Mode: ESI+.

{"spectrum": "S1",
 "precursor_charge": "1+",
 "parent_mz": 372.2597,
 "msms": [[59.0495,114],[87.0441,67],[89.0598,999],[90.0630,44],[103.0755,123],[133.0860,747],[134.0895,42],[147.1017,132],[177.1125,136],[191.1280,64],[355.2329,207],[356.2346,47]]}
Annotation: Likely formula C16H34O8 ([M+NH4]+, ion C16H38NO8+). Likely class: Organooxygen compounds. Estimated probability 0.99. Eluted at 3.4 min.
Peak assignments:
  355.2329: C16H35O8+ (loss of NH3)
  191.1280: C9H19O4+
  177.1125: C8H17O4+
  147.1017: C7H15O3+
  133.0860: C6H13O3+
  103.0755: C5H11O2+
  89.0598: C4H9O2+
  87.0441: C4H7O2+
  59.0495: C3H7O+
Candidates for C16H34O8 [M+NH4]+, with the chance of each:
  COCCOCCOCCOCCOCCOCCOCCOC, p=8%
  CC(O)COC(C)COCCOCCOCCOCCOCCO (in silico), p=6%
  OCCCOCCOCCOCCOCCOCCOCCCO, p=4%
  not listed, p=82%

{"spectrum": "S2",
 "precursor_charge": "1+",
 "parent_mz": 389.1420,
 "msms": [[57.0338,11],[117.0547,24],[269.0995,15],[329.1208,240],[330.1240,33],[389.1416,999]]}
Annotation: Likely formula C15H26O10 ([M+Na]+, ion C15H26NaO10+). Likely class: Glycerolipids. Estimated probability 0.98. Eluted at 3.4 min.
Peak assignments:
  389.1416: C15H26NaO10+ precursor
  329.1208: C13H22NaO8+ (loss of C2H4O2)
  269.0995: C11H18NaO6+
  117.0547: C5H9O3+
  57.0338: C3H5O+
Candidates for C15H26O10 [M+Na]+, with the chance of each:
  CC(=O)OCC(O)COCC(COCC(O)COC(C)=O)OC(C)=O, p=19%
  CC(=O)OCC(COCC(COCC(O)CO)OC(C)=O)OC(C)=O (in silico), p=13%
  CC(=O)OCC(CO)OCC(CO)OCC(COC(C)=O)OC(C)=O, p=6%
  not listed, p=62%

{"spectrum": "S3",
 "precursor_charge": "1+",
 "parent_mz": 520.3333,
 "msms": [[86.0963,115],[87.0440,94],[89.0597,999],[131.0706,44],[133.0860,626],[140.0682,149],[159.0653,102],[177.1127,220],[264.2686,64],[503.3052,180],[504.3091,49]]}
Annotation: The ion is C22H50NO12+. Likely class: Organooxygen compounds. Estimated probability 0.98. Eluted at 3.4 min.
Peak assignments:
  503.3052: C22H47O12+ (loss of NH3)
  264.2686: C18H34N+
  177.1127: C8H17O4+
  159.0653: C7H11O4+
  133.0860: C6H13O3+
  131.0706: C6H11O3+
  89.0597: C4H9O2+
  87.0440: C4H7O2+

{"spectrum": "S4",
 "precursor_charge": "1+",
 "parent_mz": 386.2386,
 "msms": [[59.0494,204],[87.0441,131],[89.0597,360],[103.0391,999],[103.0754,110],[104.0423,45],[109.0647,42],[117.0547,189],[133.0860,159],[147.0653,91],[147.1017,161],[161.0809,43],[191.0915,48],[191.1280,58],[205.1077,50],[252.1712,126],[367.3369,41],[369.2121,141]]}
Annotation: Likely formula C16H32O9 ([M+NH4]+, ion C16H36NO9+). Likely class: Carboxylic acids and derivatives. Estimated probability 0.96. Eluted at 3.4 min.
Peak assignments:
  369.2121: C16H33O9+ (loss of NH3)
  252.1712: C15H24O3+•
  205.1077: C9H17O5+
  191.1280: C9H19O4+
  191.0915: C8H15O5+
  161.0809: C7H13O4+
  147.1017: C7H15O3+
  147.0653: C6H11O4+
  133.0860: C6H13O3+
  117.0547: C5H9O3+
  109.0647: C7H9O+
  103.0754: C5H11O2+
  103.0391: C4H7O3+
  89.0597: C4H9O2+
  87.0441: C4H7O2+
  59.0494: C3H7O+
Candidates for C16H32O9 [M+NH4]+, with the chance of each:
  COCCOCCOCCOCCOCCOCCOCC(=O)OC, p=50%
  COCCOCCOCCOCCOCCOCCOCCC(=O)O, p=8%
  not listed, p=42%

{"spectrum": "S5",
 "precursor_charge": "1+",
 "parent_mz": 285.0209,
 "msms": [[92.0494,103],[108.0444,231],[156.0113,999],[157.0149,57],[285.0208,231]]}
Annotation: Sulfachloropyridazine, Nc1ccc(S(=O)(=O)Nc2ccc(Cl)nn2)cc1; C10H9ClN4O2S, [M+H]+. No standard was run. Likely class: Benzene and substituted derivatives. Estimated probability 0.91. Eluted at 3.5 min.
Peak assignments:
  285.0208: C10H10ClN4O2S+ precursor
  156.0113: C6H6NO2S+ (*S(=O)(=O)c1ccc(N)cc1)
  108.0444: C6H6NO+
  92.0494: C6H6N+ (*c1ccc(N)cc1)
Candidates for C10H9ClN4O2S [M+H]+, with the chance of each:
  Sulfachloropyridazine, Nc1ccc(S(=O)(=O)Nc2ccc(Cl)nn2)cc1, p=91%
  Sulfaclozine, Nc1ccc(S(=O)(=O)Nc2cncc(Cl)n2)cc1, p=4%
  not listed, p=5%

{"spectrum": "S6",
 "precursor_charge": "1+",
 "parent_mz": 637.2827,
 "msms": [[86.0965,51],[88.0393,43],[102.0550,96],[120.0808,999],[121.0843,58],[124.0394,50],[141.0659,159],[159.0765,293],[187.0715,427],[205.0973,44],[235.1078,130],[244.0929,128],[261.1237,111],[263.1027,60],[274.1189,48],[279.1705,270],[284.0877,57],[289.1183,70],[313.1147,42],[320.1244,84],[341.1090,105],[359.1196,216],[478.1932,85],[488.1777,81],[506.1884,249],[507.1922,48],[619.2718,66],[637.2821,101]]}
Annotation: Likely formula C28H40N6O11 ([M+H]+, ion C28H41N6O11+). Likely class: Polypeptides. Estimated probability 0.96. Eluted at 3.5 min.
Peak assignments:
  637.2821: C28H41N6O11+ precursor
  619.2718: C28H39N6O10+ (loss of H2O)
  506.1884: C22H28N5O9+
  488.1777: C22H26N5O8+
  478.1932: C21H28N5O8+
  359.1196: C13H19N4O8+
  320.1244: C15H18N3O5+
  313.1147: C12H17N4O6+
  289.1183: C15H17N2O4+
  284.0877: C11H14N3O6+
  279.1705: C15H23N2O3+
  274.1189: C14H16N3O3+
  263.1027: C13H15N2O4+
  261.1237: C14H17N2O3+
  244.0929: C9H14N3O5+
  235.1078: C12H15N2O3+
  205.0973: C11H13N2O2+
  187.0715: C7H11N2O4+
  159.0765: C6H11N2O3+
  141.0659: C6H9N2O2+
  124.0394: C6H6NO2+
  120.0808: C8H10N+
  102.0550: C4H8NO2+
  88.0393: C3H6NO2+
  86.0965: C5H12N+

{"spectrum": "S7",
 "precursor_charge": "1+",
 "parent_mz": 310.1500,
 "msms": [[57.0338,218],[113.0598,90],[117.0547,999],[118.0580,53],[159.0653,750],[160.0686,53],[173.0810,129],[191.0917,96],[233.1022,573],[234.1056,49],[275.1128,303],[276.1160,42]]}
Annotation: Likely formula C12H20O8 ([M+NH4]+, ion C12H24NO8+). Likely class: Glycerolipids. Estimated probability 0.99. Eluted at 3.5 min.
Peak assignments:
  275.1128: C12H19O7+ (loss of H2O + NH3)
  233.1022: C10H17O6+ (loss of C2H7NO2)
  191.0917: C8H15O5+
  173.0810: C8H13O4+
  159.0653: C7H11O4+
  117.0547: C5H9O3+
  113.0598: C6H9O2+
  57.0338: C3H5O+
Candidates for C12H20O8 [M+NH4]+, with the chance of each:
  [3-(2,3-diacetyloxypropoxy)-2-hydroxypropyl] acetate, CC(=O)OCC(O)COCC(COC(C)=O)OC(C)=O, p=23%
  CC(=O)OCC(COCC(CO)OC(C)=O)OC(C)=O, p=21%
  not listed, p=56%

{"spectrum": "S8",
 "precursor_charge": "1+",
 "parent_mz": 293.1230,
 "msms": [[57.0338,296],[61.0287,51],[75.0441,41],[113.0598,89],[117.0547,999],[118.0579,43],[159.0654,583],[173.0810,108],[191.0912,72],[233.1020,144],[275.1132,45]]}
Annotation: Likely formula C12H20O8 ([M+H]+, ion C12H21O8+). Likely class: Glycerolipids. Estimated probability 1.00. Eluted at 3.5 min.
Peak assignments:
  275.1132: C12H19O7+ (loss of H2O)
  233.1020: C10H17O6+ (loss of C2H4O2)
  191.0912: C8H15O5+
  173.0810: C8H13O4+
  159.0654: C7H11O4+
  117.0547: C5H9O3+
  113.0598: C6H9O2+
  75.0441: C3H7O2+
  61.0287: C2H5O2+
  57.0338: C3H5O+
Candidates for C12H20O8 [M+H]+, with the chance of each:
  [3-(2,3-diacetyloxypropoxy)-2-hydroxypropyl] acetate, CC(=O)OCC(O)COCC(COC(C)=O)OC(C)=O, p=18%
  CC(=O)OCC(COCC(CO)OC(C)=O)OC(C)=O, p=15%
  [2-(2,3-diacetyloxypropoxy)-3-hydroxypropyl] acetate, CC(=O)OCC(CO)OCC(COC(C)=O)OC(C)=O, p=10%
  not listed, p=57%

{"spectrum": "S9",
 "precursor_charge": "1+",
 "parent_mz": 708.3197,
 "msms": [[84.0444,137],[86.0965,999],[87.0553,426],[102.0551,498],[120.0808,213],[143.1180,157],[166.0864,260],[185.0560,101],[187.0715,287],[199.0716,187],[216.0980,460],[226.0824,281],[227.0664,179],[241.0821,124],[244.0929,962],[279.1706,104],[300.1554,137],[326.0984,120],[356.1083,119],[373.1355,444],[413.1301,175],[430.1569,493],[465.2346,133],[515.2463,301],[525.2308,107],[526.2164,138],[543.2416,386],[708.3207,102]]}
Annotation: Likely formula C31H45N7O12 ([M+H]+, ion C31H46N7O12+). Likely class: Polypeptides. Estimated probability 0.98. Eluted at 3.5 min.
Peak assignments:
  708.3207: C31H46N7O12+ precursor
  525.2308: C22H33N6O9+
  515.2463: C21H35N6O9+
  430.1569: C16H24N5O9+
  413.1301: C16H21N4O9+
  300.1554: C13H22N3O5+
  279.1706: C15H23N2O3+
  244.0929: C9H14N3O5+
  241.0821: C10H13N2O5+
  227.0664: C9H11N2O5+
  226.0824: C9H12N3O4+
  216.0980: C8H14N3O4+
  199.0716: C8H11N2O4+
  187.0715: C7H11N2O4+
  185.0560: C7H9N2O4+
  166.0864: C9H12NO2+
  143.1180: C7H15N2O+
  120.0808: C8H10N+
  102.0551: C4H8NO2+
  87.0553: C3H7N2O+
  86.0965: C5H12N+
  84.0444: C4H6NO+

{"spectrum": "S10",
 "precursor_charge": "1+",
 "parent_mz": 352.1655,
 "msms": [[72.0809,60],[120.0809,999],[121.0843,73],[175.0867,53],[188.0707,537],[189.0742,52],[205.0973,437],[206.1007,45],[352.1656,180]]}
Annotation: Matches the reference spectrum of H-phe-trp-oh. Formula C20H21N3O3, ion [M+H]+, structure C(Cc1c[nH]c2ccccc12)(NC(=O)C(N)Cc1ccccc1)C(=O)O. Compound class: Carboxylic acids and derivatives. Eluted at 3.5 min.
Peak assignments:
  352.1656: C20H22N3O3+ precursor
  205.0973: C11H13N2O2+ (*NC(Cc1c[nH]c2ccccc12)C(=O)O)
  188.0707: C11H10NO2+ (*C(Cc1c[nH]c2ccccc12)C(=O)O)
  175.0867: C10H11N2O+
  120.0809: C8H10N+ phenylalanine immonium
  72.0809: C4H10N+

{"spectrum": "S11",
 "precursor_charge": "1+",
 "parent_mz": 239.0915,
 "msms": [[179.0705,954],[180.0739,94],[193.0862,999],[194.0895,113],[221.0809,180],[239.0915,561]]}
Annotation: Likely formula C12H14O5 ([M+H]+, ion C12H15O5+). Estimated probability 0.98. Eluted at 3.6 min.
Peak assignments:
  239.0915: C12H15O5+ precursor
  221.0809: C12H13O4+ (loss of H2O)
  193.0862: C11H13O3+ (loss of CH2O2)
  179.0705: C10H11O3+ (loss of C2H4O2)
Candidates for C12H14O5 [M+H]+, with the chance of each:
  3-carboxy-4-methyl-5-propylene-2-furanpropanoic acid, CC=Cc1oc(CCC(=O)O)c(C(=O)O)c1C, p=35%
  3,4-dimethyl-5-carboxyethyl-2-furanacrylic acid, Cc1c(C=CC(=O)O)oc(CCC(=O)O)c1C, p=14%
  CC1=CC(=O)C(CC(=O)O)(CC(=O)O)C(C)=C1, p=4%
  CC1=CC=C(C)C(CC(=O)O)(CC(=O)O)C1=O, p=3%
  not listed, p=44%

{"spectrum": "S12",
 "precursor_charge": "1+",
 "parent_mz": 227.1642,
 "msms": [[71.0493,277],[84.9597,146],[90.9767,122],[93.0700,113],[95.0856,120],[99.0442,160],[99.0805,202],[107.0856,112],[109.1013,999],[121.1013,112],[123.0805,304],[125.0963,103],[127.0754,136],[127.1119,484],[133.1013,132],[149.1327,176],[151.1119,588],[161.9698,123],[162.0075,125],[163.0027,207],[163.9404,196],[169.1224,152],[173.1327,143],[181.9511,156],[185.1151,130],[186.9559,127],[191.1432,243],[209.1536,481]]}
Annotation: The ion is C13H23O3+. Estimated probability 1.00. Eluted at 3.6 min.
Peak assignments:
  209.1536: C13H21O2+ (loss of H2O)
  191.1432: C13H19O+ (loss of 2 H2O)
  173.1327: C13H17+ (loss of 3 H2O)
  169.1224: C10H17O2+ (loss of C3H6O)
  151.1119: C10H15O+ (loss of C3H8O2)
  149.1327: C11H17+ (loss of C2H6O3)
  133.1013: C10H13+ (loss of C3H10O3)
  127.1119: C8H15O+
  127.0754: C7H11O2+
  125.0963: C8H13O+
  123.0805: C8H11O+
  121.1013: C9H13+
  109.1013: C8H13+
  107.0856: C8H11+
  99.0805: C6H11O+
  99.0442: C5H7O2+
  95.0856: C7H11+
  93.0700: C7H9+
  71.0493: C4H7O+

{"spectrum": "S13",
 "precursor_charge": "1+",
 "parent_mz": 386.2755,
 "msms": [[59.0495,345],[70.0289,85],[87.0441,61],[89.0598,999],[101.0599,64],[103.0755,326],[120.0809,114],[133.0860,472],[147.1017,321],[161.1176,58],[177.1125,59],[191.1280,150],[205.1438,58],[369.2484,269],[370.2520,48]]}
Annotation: Likely formula C17H36O8 ([M+NH4]+, ion C17H40NO8+). Likely class: Organooxygen compounds. Estimated probability 0.97. Eluted at 3.6 min.
Peak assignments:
  369.2484: C17H37O8+ (loss of NH3)
  205.1438: C10H21O4+
  191.1280: C9H19O4+
  177.1125: C8H17O4+
  161.1176: C8H17O3+
  147.1017: C7H15O3+
  133.0860: C6H13O3+
  103.0755: C5H11O2+
  101.0599: C5H9O2+
  89.0598: C4H9O2+
  87.0441: C4H7O2+
  59.0495: C3H7O+

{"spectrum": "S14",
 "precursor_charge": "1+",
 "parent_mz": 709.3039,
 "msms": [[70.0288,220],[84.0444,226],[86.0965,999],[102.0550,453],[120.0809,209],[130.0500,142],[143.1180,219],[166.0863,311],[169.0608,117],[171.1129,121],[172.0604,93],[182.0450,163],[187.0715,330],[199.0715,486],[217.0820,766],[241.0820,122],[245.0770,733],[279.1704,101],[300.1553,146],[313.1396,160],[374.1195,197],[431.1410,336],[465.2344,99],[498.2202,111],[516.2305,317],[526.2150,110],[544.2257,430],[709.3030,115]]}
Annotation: Likely formula C31H44N6O13 ([M+H]+, ion C31H45N6O13+). Likely class: Polypeptides. Estimated probability 0.97. Eluted at 3.6 min.
Peak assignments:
  709.3030: C31H45N6O13+ precursor
  544.2257: C22H34N5O11+
  526.2150: C22H32N5O10+
  516.2305: C21H34N5O10+
  431.1410: C16H23N4O10+
  374.1195: C14H20N3O9+
  300.1553: C13H22N3O5+
  279.1704: C15H23N2O3+
  245.0770: C9H13N2O6+
  241.0820: C10H13N2O5+
  217.0820: C8H13N2O5+
  199.0715: C8H11N2O4+
  187.0715: C7H11N2O4+
  182.0450: C8H8NO4+
  172.0604: C7H10NO4+
  171.1129: C8H15N2O2+
  169.0608: C7H9N2O3+
  166.0863: C9H12NO2+
  143.1180: C7H15N2O+
  130.0500: C5H8NO3+
  120.0809: C8H10N+
  102.0550: C4H8NO2+
  86.0965: C5H12N+
  84.0444: C4H6NO+
  70.0288: C3H4NO+
Candidates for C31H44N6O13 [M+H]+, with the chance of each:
  CCC(C)C(NC(=O)CNC(=O)C(CCC(=O)O)NC(=O)C(CCC(=O)O)NC(=O)C(N)CC(=O)O)C(=O)NC(Cc1ccccc1)C(=O)O (in silico), p=11%
  CC(C)CC(NC(=O)CNC(=O)C(CCC(=O)O)NC(=O)C(CCC(=O)O)NC(=O)C(N)CC(=O)O)C(=O)NC(Cc1ccccc1)C(=O)O (in silico), p=6%
  not listed, p=83%

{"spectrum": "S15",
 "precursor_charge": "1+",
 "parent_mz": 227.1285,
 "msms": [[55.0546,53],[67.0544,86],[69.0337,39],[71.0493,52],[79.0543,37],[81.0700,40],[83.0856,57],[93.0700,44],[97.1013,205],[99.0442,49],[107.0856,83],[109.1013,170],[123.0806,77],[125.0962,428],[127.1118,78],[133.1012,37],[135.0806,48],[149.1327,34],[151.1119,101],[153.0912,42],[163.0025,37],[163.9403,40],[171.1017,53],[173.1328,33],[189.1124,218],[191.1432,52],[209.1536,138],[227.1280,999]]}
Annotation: The ion is C12H19O4+. Estimated probability 0.99. Eluted at 3.7 min.
Peak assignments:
  227.1280: C12H19O4+ precursor
  189.1124: C9H17O4+ (loss of C3H2)
  171.1017: C9H15O3+ (loss of C3H4O)
  153.0912: C9H13O2+ (loss of C3H6O2)
  151.1119: C10H15O+ (loss of C2H4O3)
  149.1327: C11H17+ (loss of CH2O4)
  135.0806: C9H11O+ (loss of C3H8O3)
  133.1012: C10H13+ (loss of C2H6O4)
  127.1118: C8H15O+
  125.0962: C8H13O+
  123.0806: C8H11O+
  109.1013: C8H13+
  107.0856: C8H11+
  99.0442: C5H7O2+
  97.1013: C7H13+
  93.0700: C7H9+
  83.0856: C6H11+
  81.0700: C6H9+
  79.0543: C6H7+
  71.0493: C4H7O+
  69.0337: C4H5O+
  67.0544: C5H7+
  55.0546: C4H7+

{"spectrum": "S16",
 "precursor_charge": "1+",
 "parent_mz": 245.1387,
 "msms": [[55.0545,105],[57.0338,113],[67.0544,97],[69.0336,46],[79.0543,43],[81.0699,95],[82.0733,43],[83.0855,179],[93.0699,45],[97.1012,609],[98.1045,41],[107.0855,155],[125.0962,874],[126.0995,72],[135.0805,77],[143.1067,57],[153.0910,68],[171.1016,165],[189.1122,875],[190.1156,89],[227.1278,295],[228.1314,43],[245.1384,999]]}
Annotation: The ion is C12H21O5+. Estimated probability 1.00. Eluted at 3.7 min.
Peak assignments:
  245.1384: C12H21O5+ precursor
  227.1278: C12H19O4+ (loss of H2O)
  189.1122: C9H17O4+ (loss of C3H4O)
  171.1016: C9H15O3+ (loss of C3H6O2)
  153.0910: C9H13O2+ (loss of C3H8O3)
  143.1067: C8H15O2+
  135.0805: C9H11O+
  125.0962: C8H13O+
  107.0855: C8H11+
  97.1012: C7H13+
  93.0699: C7H9+
  83.0855: C6H11+
  81.0699: C6H9+
  79.0543: C6H7+
  69.0336: C4H5O+
  67.0544: C5H7+
  57.0338: C3H5O+
  55.0545: C4H7+

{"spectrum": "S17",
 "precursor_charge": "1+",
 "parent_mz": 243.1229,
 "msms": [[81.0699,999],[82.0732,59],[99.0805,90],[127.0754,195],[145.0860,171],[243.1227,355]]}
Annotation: The ion is C12H19O5+. Estimated probability 0.97. Eluted at 3.7 min.
Peak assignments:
  243.1227: C12H19O5+ precursor
  145.0860: C7H13O3+ (loss of C5H6O2)
  127.0754: C7H11O2+
  99.0805: C6H11O+
  81.0699: C6H9+

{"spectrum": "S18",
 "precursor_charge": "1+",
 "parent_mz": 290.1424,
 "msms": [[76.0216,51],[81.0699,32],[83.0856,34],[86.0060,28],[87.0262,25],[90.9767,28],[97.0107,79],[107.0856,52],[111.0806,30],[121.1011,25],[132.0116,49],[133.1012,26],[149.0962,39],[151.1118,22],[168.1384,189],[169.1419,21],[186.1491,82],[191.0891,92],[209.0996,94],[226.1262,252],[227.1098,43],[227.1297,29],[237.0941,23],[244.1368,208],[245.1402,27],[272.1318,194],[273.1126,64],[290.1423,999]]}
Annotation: Likely formula C13H23NO4S ([M+H]+, ion C13H24NO4S+). Likely class: Carboxylic acids and derivatives. Estimated probability 0.93. Eluted at 3.7 min.
Peak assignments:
  290.1423: C13H24NO4S+ precursor
  272.1318: C13H22NO3S+ (loss of H2O)
  244.1368: C12H22NO2S+ (loss of CH2O2)
  237.0941: C13H17O2S+ (loss of 2 H2O + NH3)
  227.1098: C12H19O2S+ (loss of CH5NO2)
  226.1262: C12H20NOS+ (loss of CH2O2 + H2O)
  209.0996: C12H17OS+ (loss of CH7NO3)
  191.0891: C12H15S+ (loss of CH9NO4)
  186.1491: C10H20NO2+
  168.1384: C10H18NO+
  151.1118: C10H15O+
  149.0962: C10H13O+
  133.1012: C10H13+
  132.0116: C4H6NO2S+
  121.1011: C9H13+
  111.0806: C7H11O+
  107.0856: C8H11+
  97.0107: C5H5S+
  87.0262: C4H7S+
  86.0060: C3H4NS+
  83.0856: C6H11+
  81.0699: C6H9+
  76.0216: C2H6NS+
Candidates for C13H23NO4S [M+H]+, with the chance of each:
  O=C(O)CCCCCCCCC1NC(C(=O)O)CS1 (in silico), p=18%
  not listed, p=82%

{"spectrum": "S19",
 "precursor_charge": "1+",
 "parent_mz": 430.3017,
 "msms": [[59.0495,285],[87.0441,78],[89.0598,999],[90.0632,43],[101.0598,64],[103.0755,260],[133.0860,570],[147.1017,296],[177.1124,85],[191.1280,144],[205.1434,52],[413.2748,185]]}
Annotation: Likely formula C19H40O9 ([M+NH4]+, ion C19H44NO9+). Likely class: Organooxygen compounds. Estimated probability 0.97. Eluted at 3.7 min.
Peak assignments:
  413.2748: C19H41O9+ (loss of NH3)
  205.1434: C10H21O4+
  191.1280: C9H19O4+
  177.1124: C8H17O4+
  147.1017: C7H15O3+
  133.0860: C6H13O3+
  103.0755: C5H11O2+
  101.0598: C5H9O2+
  89.0598: C4H9O2+
  87.0441: C4H7O2+
  59.0495: C3H7O+

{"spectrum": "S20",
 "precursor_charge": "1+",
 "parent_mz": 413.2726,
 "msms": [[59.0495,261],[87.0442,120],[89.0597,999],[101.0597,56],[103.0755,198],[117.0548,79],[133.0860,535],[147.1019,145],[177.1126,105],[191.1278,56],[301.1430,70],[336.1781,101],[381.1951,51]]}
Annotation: Likely formula C19H40O9 ([M+H]+, ion C19H41O9+). Likely class: Organooxygen compounds. Estimated probability 0.90. Eluted at 3.8 min.
Peak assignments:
  191.1278: C9H19O4+
  177.1126: C8H17O4+
  147.1019: C7H15O3+
  133.0860: C6H13O3+
  117.0548: C5H9O3+
  103.0755: C5H11O2+
  101.0597: C5H9O2+
  89.0597: C4H9O2+
  87.0442: C4H7O2+
  59.0495: C3H7O+

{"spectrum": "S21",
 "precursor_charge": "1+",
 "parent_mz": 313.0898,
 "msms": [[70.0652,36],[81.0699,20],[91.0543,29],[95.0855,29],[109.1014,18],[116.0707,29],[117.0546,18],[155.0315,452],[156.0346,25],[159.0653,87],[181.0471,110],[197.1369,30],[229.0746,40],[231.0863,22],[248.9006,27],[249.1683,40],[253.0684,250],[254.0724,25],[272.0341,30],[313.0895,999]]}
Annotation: Likely formula C12H18O8 ([M+Na]+, ion C12H18NaO8+). Estimated probability 0.97. Eluted at 3.8 min.
Peak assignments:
  313.0895: C12H18NaO8+ precursor
  253.0684: C10H14NaO6+ (loss of C2H4O2)
  231.0863: C10H15O6+ (loss of C2H3NaO2)
  181.0471: C7H10NaO4+
  159.0653: C7H11O4+
  155.0315: C5H8NaO4+
  117.0546: C5H9O3+
  109.1014: C8H13+
  95.0855: C7H11+
  91.0543: C7H7+
  81.0699: C6H9+
Candidates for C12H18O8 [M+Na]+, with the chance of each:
  2,3-diacetyloxypropyl 2-acetyloxypropanoate, CC(=O)OCC(COC(=O)C(C)OC(C)=O)OC(C)=O, p=18%
  2-(2-acetyloxypropanoyloxy)ethyl 2-acetyloxypropanoate, CC(=O)OC(C)C(=O)OCCOC(=O)C(C)OC(C)=O, p=9%
  2-(3-acetyloxypropanoyloxy)ethyl 3-acetyloxypropanoate, CC(=O)OCCC(=O)OCCOC(=O)CCOC(C)=O, p=4%
  CC(=O)OCC(COC(C)=O)OC(=O)C(C)OC(C)=O (in silico), p=3%
  not listed, p=66%

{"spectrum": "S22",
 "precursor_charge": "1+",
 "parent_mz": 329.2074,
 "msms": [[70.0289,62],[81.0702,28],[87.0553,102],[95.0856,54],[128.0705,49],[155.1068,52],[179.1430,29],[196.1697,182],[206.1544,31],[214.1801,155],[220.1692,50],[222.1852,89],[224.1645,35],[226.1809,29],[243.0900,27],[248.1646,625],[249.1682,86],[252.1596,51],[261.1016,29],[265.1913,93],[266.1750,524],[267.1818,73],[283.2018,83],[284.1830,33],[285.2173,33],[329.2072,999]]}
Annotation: Likely formula C16H28N2O5 ([M+H]+, ion C16H29N2O5+). Likely class: Carboxylic acids and derivatives. Estimated probability 0.91. Eluted at 3.8 min.
Peak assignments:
  329.2072: C16H29N2O5+ precursor
  285.2173: C15H29N2O3+ (loss of CO2)
  283.2018: C15H27N2O3+ (loss of CH2O2)
  266.1750: C15H24NO3+ (loss of CH5NO2)
  265.1913: C15H25N2O2+ (loss of CH2O2 + H2O)
  252.1596: C14H22NO3+ (loss of C2H7NO2)
  248.1646: C15H22NO2+ (loss of CH7NO3)
  226.1809: C13H24NO2+
  224.1645: C13H22NO2+
  222.1852: C14H24NO+
  220.1692: C14H22NO+
  214.1801: C12H24NO2+
  206.1544: C13H20NO+
  196.1697: C12H22NO+
  179.1430: C12H19O+
  155.1068: C9H15O2+
  128.0705: C6H10NO2+
  95.0856: C7H11+
  87.0553: C3H7N2O+
  81.0702: C6H9+
  70.0289: C3H4NO+

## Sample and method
Species: Baboon
Mass spectrometer: Q Exactive
Study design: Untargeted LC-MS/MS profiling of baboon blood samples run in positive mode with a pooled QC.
Preparation in this study: Polar C18 column, positive polarity, Q Exactive Plus, data-dependent MS2.
Sample: material: blood; method: Polar C18, positive polarity, Q Exactive Plus, ddMS2
Dataset: UTEP Baboon Blood Polar-C18 Positive-Polarity QExactivePlus ddMS2
